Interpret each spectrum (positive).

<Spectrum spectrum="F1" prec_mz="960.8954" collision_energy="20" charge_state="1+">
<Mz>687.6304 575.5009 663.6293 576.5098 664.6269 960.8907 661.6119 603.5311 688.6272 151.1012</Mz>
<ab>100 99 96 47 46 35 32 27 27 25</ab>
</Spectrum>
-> Ion formula C61H118NO6+; adduct and structure open. Likely class: Glycerolipids. RT 10.8 min.
Peaks:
- 575.5009 C37H67O4+
- 603.5311 C39H71O4+
- 661.6119 C43H81O4+
- 663.6293 C43H83O4+
- 664.6269 C42H82NO4+
- 687.6304 C45H83O4+
- 688.6272 C44H82NO4+
- 960.8907 C61H118NO6+ precursor

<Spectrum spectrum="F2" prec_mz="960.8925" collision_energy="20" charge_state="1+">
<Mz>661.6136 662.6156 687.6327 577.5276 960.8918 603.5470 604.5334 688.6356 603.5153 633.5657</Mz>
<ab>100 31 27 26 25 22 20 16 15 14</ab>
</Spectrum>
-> Ion formula C61H118NO6+; adduct and structure open. Likely class: Glycerolipids. RT 10.7 min.
Peaks:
- 604.5334 C38H70NO4+
- 661.6136 C43H81O4+
- 687.6327 C45H83O4+
- 960.8918 C61H118NO6+ precursor

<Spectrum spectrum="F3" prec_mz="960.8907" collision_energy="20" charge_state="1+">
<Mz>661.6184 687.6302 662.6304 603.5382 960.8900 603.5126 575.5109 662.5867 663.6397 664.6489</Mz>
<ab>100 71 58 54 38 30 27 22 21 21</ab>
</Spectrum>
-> Ion formula C61H118NO6+; adduct and structure open. Likely class: Glycerolipids. RT 10.7 min.
Peaks:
- 603.5382 C39H71O4+
- 661.6184 C43H81O4+
- 687.6302 C45H83O4+
- 960.8900 C61H118NO6+ precursor

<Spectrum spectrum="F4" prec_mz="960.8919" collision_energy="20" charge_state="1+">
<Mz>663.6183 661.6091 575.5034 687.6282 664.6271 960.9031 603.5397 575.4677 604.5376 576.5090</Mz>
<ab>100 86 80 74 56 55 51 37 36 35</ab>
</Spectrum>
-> Ion formula C61H118NO6+; adduct and structure open. Likely class: Glycerolipids. RT 10.8 min.
Peaks:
- 575.5034 C37H67O4+
- 603.5397 C39H71O4+
- 661.6091 C43H81O4+
- 664.6271 C42H82NO4+
- 687.6282 C45H83O4+
- 960.9031 C61H118NO6+ precursor

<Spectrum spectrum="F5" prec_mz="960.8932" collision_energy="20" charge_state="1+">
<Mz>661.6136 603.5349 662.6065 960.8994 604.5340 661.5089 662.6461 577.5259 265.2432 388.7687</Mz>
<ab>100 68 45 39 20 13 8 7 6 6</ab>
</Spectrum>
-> Ion formula C61H118NO6+; adduct and structure open. Likely class: Glycerolipids. RT 10.7 min.
Peaks:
- 603.5349 C39H71O4+
- 604.5340 C38H70NO4+
- 661.6136 C43H81O4+
- 662.6065 C42H80NO4+
- 662.6461 C43H84NO3+
- 960.8994 C61H118NO6+ precursor

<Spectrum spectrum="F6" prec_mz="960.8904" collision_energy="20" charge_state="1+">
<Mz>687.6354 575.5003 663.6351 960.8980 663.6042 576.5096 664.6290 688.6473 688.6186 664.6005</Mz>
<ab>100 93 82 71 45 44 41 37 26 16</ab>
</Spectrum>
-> Ion formula C61H118NO6+; adduct and structure open. Likely class: Glycerolipids. RT 10.8 min.
Peaks:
- 575.5003 C37H67O4+
- 664.6290 C42H82NO4+
- 688.6186 C44H82NO4+
- 688.6473 C41H86NO6+
- 960.8980 C61H118NO6+ precursor

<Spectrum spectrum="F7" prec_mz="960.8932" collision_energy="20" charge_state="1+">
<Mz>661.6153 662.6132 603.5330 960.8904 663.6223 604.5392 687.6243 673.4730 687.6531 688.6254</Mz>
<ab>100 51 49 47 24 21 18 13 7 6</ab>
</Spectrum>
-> Ion formula C61H118NO6+; adduct and structure open. Likely class: Glycerolipids. RT 10.7 min.
Peaks:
- 603.5330 C39H71O4+
- 661.6153 C43H81O4+
- 662.6132 C42H80NO4+
- 687.6243 C45H83O4+
- 687.6531 C42H87O6+
- 960.8904 C61H118NO6+ precursor

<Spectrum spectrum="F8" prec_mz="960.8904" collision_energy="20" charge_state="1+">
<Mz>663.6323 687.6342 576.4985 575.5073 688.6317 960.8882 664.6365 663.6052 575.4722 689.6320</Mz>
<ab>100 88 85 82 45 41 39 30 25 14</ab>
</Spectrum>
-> Ion formula C61H118NO6+; adduct and structure open. Likely class: Glycerolipids. RT 10.8 min.
Peaks:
- 575.5073 C37H67O4+
- 576.4985 C36H66NO4+
- 663.6323 C43H83O4+
- 687.6342 C45H83O4+
- 960.8882 C61H118NO6+ precursor

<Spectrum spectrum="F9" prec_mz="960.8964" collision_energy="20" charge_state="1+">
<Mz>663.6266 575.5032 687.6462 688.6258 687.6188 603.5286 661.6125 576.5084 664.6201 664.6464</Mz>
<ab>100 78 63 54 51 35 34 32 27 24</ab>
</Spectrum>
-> Ion formula C61H118NO6+; adduct and structure open. Likely class: Glycerolipids. RT 10.8 min.
Peaks:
- 575.5032 C37H67O4+
- 661.6125 C43H81O4+
- 663.6266 C43H83O4+
- 664.6201 C42H82NO4+
- 687.6462 C42H87O6+
- 688.6258 C44H82NO4+

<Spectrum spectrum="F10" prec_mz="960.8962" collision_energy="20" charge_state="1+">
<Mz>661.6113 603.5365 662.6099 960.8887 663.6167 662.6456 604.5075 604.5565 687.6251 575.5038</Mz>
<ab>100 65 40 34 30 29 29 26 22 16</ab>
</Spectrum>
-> Ion formula C61H118NO6+; adduct and structure open. Likely class: Glycerolipids. RT 10.7 min.
Peaks:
- 575.5038 C37H67O4+
- 603.5365 C39H71O4+
- 661.6113 C43H81O4+
- 662.6099 C42H80NO4+
- 662.6456 C43H84NO3+
- 687.6251 C45H83O4+
- 960.8887 C61H118NO6+ precursor

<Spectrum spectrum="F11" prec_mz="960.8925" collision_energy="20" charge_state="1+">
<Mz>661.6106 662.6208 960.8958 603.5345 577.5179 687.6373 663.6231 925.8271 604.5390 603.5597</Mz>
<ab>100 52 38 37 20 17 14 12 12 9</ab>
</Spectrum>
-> Lipid: TG 58:2 (C61H114O6, [M+NH4]+). RT 10.7 min.
Peaks:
- 577.5179 C37H69O4+
- 603.5345 C39H71O4+
- 661.6106 C43H81O4+
- 960.8958 C61H118NO6+ precursor

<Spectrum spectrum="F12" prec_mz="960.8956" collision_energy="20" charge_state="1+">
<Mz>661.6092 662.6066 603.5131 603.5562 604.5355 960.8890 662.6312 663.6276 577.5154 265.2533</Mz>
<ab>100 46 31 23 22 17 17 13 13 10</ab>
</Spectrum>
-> Ion formula C61H118NO6+; adduct and structure open. Likely class: Glycerolipids. RT 10.7 min.
Peaks:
- 265.2533 C18H33O+
- 577.5154 C37H69O4+
- 603.5562 C36H75O6+
- 661.6092 C43H81O4+
- 662.6066 C42H80NO4+
- 663.6276 C43H83O4+
- 960.8890 C61H118NO6+ precursor

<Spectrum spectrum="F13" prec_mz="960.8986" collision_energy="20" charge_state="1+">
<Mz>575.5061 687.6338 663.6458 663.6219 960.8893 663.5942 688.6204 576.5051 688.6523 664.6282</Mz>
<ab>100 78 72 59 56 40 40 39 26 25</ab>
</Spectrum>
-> Ion formula C61H118NO6+; adduct and structure open. Likely class: Glycerolipids. RT 10.8 min.
Peaks:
- 575.5061 C37H67O4+
- 663.5942 C42H79O5+
- 687.6338 C45H83O4+
- 688.6204 C44H82NO4+
- 960.8893 C61H118NO6+ precursor

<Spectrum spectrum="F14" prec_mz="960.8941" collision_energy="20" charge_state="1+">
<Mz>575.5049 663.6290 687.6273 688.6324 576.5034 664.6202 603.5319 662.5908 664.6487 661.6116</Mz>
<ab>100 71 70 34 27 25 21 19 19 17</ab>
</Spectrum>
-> Ion formula C61H118NO6+; adduct and structure open. Likely class: Glycerolipids. RT 10.8 min.
Peaks:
- 575.5049 C37H67O4+
- 576.5034 C36H66NO4+
- 603.5319 C39H71O4+
- 661.6116 C43H81O4+
- 663.6290 C43H83O4+
- 664.6202 C42H82NO4+
- 687.6273 C45H83O4+

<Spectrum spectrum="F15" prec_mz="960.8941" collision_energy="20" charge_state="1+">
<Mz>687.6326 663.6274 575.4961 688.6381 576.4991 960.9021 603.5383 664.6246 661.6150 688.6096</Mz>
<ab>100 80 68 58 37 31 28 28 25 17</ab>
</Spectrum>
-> Ion formula C61H118NO6+; adduct and structure open. Likely class: Glycerolipids. RT 10.8 min.
Peaks:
- 576.4991 C36H66NO4+
- 603.5383 C39H71O4+
- 661.6150 C43H81O4+
- 663.6274 C43H83O4+
- 664.6246 C42H82NO4+
- 687.6326 C45H83O4+
- 960.9021 C61H118NO6+ precursor

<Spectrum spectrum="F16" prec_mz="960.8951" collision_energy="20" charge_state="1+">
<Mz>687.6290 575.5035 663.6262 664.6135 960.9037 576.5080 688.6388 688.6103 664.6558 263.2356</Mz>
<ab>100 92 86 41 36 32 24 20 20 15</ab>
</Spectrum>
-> Lipid: TG 58:2 (C61H114O6, [M+NH4]+). RT 10.8 min.
Peaks:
- 263.2356 C18H31O+
- 575.5035 C37H67O4+
- 663.6262 C43H83O4+
- 664.6558 C43H86NO3+
- 687.6290 C45H83O4+
- 960.9037 C61H118NO6+ precursor

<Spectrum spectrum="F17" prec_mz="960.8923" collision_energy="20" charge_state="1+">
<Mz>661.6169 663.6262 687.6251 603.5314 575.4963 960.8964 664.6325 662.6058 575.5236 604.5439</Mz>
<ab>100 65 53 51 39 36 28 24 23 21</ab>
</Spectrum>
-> Ion formula C61H118NO6+; adduct and structure open. Likely class: Glycerolipids. RT 10.7 min.
Peaks:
- 575.5236 C34H71O6+
- 603.5314 C39H71O4+
- 661.6169 C43H81O4+
- 662.6058 C42H80NO4+
- 663.6262 C43H83O4+
- 687.6251 C45H83O4+
- 960.8964 C61H118NO6+ precursor

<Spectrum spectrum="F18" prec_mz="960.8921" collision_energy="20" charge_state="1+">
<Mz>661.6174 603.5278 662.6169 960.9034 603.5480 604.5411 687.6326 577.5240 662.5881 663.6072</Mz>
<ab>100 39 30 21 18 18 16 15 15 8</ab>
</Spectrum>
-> Lipid: TG 58:2 (C61H114O6, [M+NH4]+). RT 10.7 min.
Peaks:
- 577.5240 C37H69O4+
- 661.6174 C43H81O4+
- 687.6326 C45H83O4+
- 960.9034 C61H118NO6+ precursor

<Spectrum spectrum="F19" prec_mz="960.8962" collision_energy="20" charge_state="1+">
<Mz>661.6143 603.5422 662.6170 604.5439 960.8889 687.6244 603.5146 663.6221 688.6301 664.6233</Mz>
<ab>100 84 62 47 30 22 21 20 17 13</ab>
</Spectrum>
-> Ion formula C61H118NO6+; adduct and structure open. Likely class: Glycerolipids. RT 10.7 min.
Peaks:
- 661.6143 C43H81O4+
- 687.6244 C45H83O4+
- 960.8889 C61H118NO6+ precursor

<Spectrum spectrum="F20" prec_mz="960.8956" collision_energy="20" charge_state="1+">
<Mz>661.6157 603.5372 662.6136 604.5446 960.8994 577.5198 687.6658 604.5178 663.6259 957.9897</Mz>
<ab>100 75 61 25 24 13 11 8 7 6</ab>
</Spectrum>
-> Ion formula C61H118NO6+; adduct and structure open. Likely class: Glycerolipids. RT 10.7 min.
Peaks:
- 577.5198 C37H69O4+
- 603.5372 C39H71O4+
- 661.6157 C43H81O4+
- 662.6136 C42H80NO4+
- 663.6259 C43H83O4+
- 687.6658 C46H87O3+
- 960.8994 C61H118NO6+ precursor

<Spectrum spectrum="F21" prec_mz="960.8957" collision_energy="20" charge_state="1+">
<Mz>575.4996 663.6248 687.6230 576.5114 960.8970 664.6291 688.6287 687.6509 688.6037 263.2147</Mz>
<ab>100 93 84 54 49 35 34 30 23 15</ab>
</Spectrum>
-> Ion formula C61H118NO6+; adduct and structure open. Likely class: Glycerolipids. RT 10.8 min.
Peaks:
- 575.4996 C37H67O4+
- 663.6248 C43H83O4+
- 687.6230 C45H83O4+
- 687.6509 C42H87O6+
- 960.8970 C61H118NO6+ precursor

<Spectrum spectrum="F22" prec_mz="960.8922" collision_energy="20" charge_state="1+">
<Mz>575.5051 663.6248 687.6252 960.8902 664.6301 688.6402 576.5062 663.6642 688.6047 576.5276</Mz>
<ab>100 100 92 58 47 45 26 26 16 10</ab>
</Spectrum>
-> Ion formula C61H118NO6+; adduct and structure open. Likely class: Glycerolipids. RT 10.8 min.
Peaks:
- 575.5051 C37H67O4+
- 663.6248 C43H83O4+
- 663.6642 C44H87O3+
- 687.6252 C45H83O4+
- 688.6402 C41H86NO6+
- 960.8902 C61H118NO6+ precursor

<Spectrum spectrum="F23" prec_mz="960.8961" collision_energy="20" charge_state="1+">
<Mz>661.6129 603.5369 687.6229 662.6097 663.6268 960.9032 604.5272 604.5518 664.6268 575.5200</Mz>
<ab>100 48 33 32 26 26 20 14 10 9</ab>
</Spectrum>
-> Ion formula C61H118NO6+; adduct and structure open. Likely class: Glycerolipids. RT 10.7 min.
Peaks:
- 575.5200 C34H71O6+
- 603.5369 C39H71O4+
- 604.5272 C38H70NO4+
- 604.5518 C35H74NO6+
- 661.6129 C43H81O4+
- 662.6097 C42H80NO4+
- 663.6268 C43H83O4+
- 664.6268 C42H82NO4+
- 687.6229 C45H83O4+
- 960.9032 C61H118NO6+ precursor

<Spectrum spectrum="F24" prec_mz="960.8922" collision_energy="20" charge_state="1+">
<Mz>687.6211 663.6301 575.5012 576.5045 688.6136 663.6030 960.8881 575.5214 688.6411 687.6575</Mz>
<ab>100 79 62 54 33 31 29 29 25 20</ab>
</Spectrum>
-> Ion formula C61H118NO6+; adduct and structure open. Likely class: Glycerolipids. RT 10.8 min.
Peaks:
- 575.5012 C37H67O4+
- 575.5214 C34H71O6+
- 663.6301 C43H83O4+
- 688.6411 C41H86NO6+
- 960.8881 C61H118NO6+ precursor

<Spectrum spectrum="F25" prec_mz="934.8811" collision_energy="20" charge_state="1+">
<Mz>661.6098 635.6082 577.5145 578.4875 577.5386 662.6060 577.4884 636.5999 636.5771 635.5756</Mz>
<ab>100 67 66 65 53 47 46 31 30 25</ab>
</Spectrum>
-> Ion formula C59H116NO6+; adduct and structure open. Likely class: Glycerolipids. RT 10.7 min.
Peaks:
- 577.5145 C37H69O4+
- 661.6098 C43H81O4+
- 662.6060 C42H80NO4+

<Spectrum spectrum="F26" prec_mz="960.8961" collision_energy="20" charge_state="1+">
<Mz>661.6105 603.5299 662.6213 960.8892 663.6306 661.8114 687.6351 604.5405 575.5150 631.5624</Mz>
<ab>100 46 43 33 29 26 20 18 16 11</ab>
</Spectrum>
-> Level 3: TG 58:2 | C61H114O6 | [M+NH4]+. RT 10.7 min.
Peaks:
- 603.5299 C39H71O4+
- 631.5624 C41H75O4+
- 661.6105 C43H81O4+
- 663.6306 C43H83O4+
- 960.8892 C61H118NO6+ precursor

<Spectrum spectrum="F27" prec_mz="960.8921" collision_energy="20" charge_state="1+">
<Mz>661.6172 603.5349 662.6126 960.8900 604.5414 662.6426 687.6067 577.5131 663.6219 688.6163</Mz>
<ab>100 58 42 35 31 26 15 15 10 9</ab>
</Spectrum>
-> Ion formula C61H118NO6+; adduct and structure open. Likely class: Glycerolipids. RT 10.7 min.
Peaks:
- 603.5349 C39H71O4+
- 661.6172 C43H81O4+
- 662.6126 C42H80NO4+
- 662.6426 C43H84NO3+
- 960.8900 C61H118NO6+ precursor

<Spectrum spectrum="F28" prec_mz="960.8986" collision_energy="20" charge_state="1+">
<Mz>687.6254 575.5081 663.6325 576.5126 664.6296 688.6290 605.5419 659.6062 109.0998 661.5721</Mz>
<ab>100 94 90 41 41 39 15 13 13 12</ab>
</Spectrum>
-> Ion formula C61H118NO6+; adduct and structure open. Likely class: Glycerolipids. RT 10.8 min.
Peaks:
- 575.5081 C37H67O4+
- 661.5721 C42H77O5+
- 663.6325 C43H83O4+
- 664.6296 C42H82NO4+
- 687.6254 C45H83O4+

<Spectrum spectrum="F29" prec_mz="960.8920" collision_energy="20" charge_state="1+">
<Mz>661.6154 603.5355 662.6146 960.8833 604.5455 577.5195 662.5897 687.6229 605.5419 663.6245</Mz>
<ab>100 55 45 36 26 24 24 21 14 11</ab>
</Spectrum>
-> triacylglycerol; TG 58:2; C61H114O6; [M+NH4]+. RT 10.7 min.
Peaks:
- 577.5195 C37H69O4+
- 603.5355 C39H71O4+
- 661.6154 C43H81O4+
- 663.6245 C43H83O4+
- 687.6229 C45H83O4+

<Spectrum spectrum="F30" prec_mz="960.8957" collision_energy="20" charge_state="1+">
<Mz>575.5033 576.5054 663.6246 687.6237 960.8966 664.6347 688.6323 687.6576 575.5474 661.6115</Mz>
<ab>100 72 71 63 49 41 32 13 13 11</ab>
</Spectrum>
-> Level 3: TG 58:2 | C61H114O6 | [M+NH4]+. RT 10.8 min.
Peaks:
- 575.5033 C37H67O4+
- 661.6115 C43H81O4+
- 663.6246 C43H83O4+
- 687.6237 C45H83O4+
- 960.8966 C61H118NO6+ precursor

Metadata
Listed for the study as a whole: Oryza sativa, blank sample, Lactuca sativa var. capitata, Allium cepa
Mass spectrometer: Waters Xevo G2 Q-Tof
Run details: organism: Hordeum vulgare; cultivar: Rokujo oomugi; tissue: seed
Data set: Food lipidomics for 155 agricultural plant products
